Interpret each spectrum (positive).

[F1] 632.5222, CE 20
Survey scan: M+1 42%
107.0840:95 109.1005:154[C8H13+] 133.0983:181 135.1168:159[C10H15+] 145.1006:95[C11H13+] 147.1173:125[C11H15+] 149.1325:160[C11H17+] 161.1319:132[C12H17+] 173.1340:90 261.2203:177[C18H29O+] 335.2566:929[C21H35O3+] 336.2613:274 337.2726:915[C21H37O3+] 338.2765:183 339.2869:156 597.4893:999[C39H65O4+ loss of H2O + NH3] 598.4878:426 615.5010:161[C39H67O5+ loss of NH3]
Call: DG 18:2_18:3, C39H66O5, [M+NH4]+; diacylglycerol by its class-specific fragments. RT = 4.7 min

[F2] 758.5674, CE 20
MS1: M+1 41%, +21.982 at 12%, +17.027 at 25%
125.0043:21 184.0604:214[C8H10NO4+] 184.0741:999[C5H15NO4P+] 185.0708:32 185.0833:52 186.0742:34
Call: Lipid: PC 34:2 (C42H80NO8P, [M+H]+). RT = 4.8 min

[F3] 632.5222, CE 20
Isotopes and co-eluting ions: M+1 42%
107.0837:90 109.1007:139[C8H13+] 119.0859:97[C9H11+] 121.1026:146 135.1173:122[C10H15+] 149.1319:108[C11H17+] 159.1119:123 163.1515:104 261.2212:141[C18H29O+] 335.2534:290 335.2713:142 336.2650:99 337.2735:518[C21H37O3+] 338.2678:96[C20H36NO3+] 597.4870:999[C39H65O4+ loss of H2O + NH3] 598.4927:463 599.4836:108 615.4884:204
Call: The ion is C39H70NO5+. Likely class: Glycerolipids. RT = 4.8 min

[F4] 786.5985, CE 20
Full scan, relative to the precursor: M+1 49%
184.0483:21 184.0731:999[C5H15NO4P+] 185.0752:54 786.5957:255[C44H85NO8P+ (precursor)]
Call: The ion is C44H85NO8P+. Likely class: Glycerophospholipids. RT = 4.7 min

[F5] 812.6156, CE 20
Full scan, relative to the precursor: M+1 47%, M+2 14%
184.0442:24 184.0727:999[C5H15NO4P+] 185.0701:76 185.0856:24 603.5306:42 812.6064:301
Call: Level 3: PC 38:3 | C46H86NO8P | [M+H]+. RT = 4.8 min

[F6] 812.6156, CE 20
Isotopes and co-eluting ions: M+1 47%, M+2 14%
125.0049:31 184.0731:999[C5H15NO4P+] 185.0672:79 185.0795:38 812.6132:259[C46H87NO8P+ (precursor)]
Call: [M+H]+ of PC 38:3, C46H86NO8P (rule-based lipid annotation). Only the total of carbons and double bonds is known. RT = 4.8 min

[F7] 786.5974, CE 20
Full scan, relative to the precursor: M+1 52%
184.0732:999[C5H15NO4P+] 185.0777:40 786.5951:245[C44H85NO8P+ (precursor)]
Call: The ion is C44H85NO8P+. Likely class: Glycerophospholipids. RT = 4.8 min

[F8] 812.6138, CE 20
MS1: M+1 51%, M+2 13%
184.0736:999[C5H15NO4P+] 185.0764:56 812.6136:245[C46H87NO8P+ (precursor)]
Call: C46H87NO8P+; most likely C46H86NO8P as [M+H]+. No structure assigned. Likely class: Glycerophospholipids. RT = 4.7 min

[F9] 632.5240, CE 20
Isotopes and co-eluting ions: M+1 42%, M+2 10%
105.0709:66[C8H9+] 107.0867:70 109.0999:144 121.1014:144[C9H13+] 135.1186:117 147.1162:80[C11H15+] 149.1327:93[C11H17+] 158.1851:65 161.1350:92 261.2199:147[C18H29O+] 335.2599:999[C21H35O3+] 336.2639:197 337.2740:871[C21H37O3+] 338.2811:313 597.4617:128 597.4902:225[C39H65O4+ loss of H2O + NH3] 598.4846:119[C38H64NO4+ loss of CH6O] 615.5024:124
Call: DG 18:2_18:3, C39H66O5, [M+NH4]+; diacylglycerol by its class-specific fragments. RT = 4.7 min

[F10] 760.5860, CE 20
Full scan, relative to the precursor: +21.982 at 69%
184.0731:999[C5H15NO4P+] 185.0717:117 185.0807:66[C9H13O4+] 186.0724:23 594.6058:45 760.5887:219[C42H83NO8P+ (precursor)]
Call: phosphatidylcholine; PC 34:1; C42H82NO8P; [M+H]+. Only the total of carbons and double bonds is known. RT = 4.7 min

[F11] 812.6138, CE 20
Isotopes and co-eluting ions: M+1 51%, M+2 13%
184.0729:999[C5H15NO4P+] 185.0756:51 812.6127:281[C46H87NO8P+ (precursor)]
Call: C46H87NO8P+; most likely C46H86NO8P as [M+H]+. No structure assigned. Likely class: Glycerophospholipids. RT = 4.7 min

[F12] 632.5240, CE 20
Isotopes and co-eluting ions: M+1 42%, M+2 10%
107.0848:68[C8H11+] 109.0991:110 121.1017:172[C9H13+] 123.1169:78[C9H15+] 133.1024:116 135.1157:70 147.1144:71 149.1313:63 177.1619:117 243.2164:65 261.2213:118[C18H29O+] 335.2561:795[C21H35O3+] 337.2728:999[C21H37O3+] 338.2759:168 597.4842:222[C39H65O4+ loss of H2O + NH3] 598.4930:138[C39H66O4+•] 615.4966:98[C39H67O5+ loss of NH3] 616.4932:68[C38H66NO5+ loss of CH4]
Call: [M+NH4]+ of DG 18:2_18:3, C39H66O5 (rule-based lipid annotation). RT = 4.7 min

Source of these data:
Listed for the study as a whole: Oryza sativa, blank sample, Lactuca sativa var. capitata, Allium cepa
Acquired on: Waters Xevo G2 Q-Tof
This injection: organism: Glycine max; tissue: seed; cultivar: Kurofune edamame
Data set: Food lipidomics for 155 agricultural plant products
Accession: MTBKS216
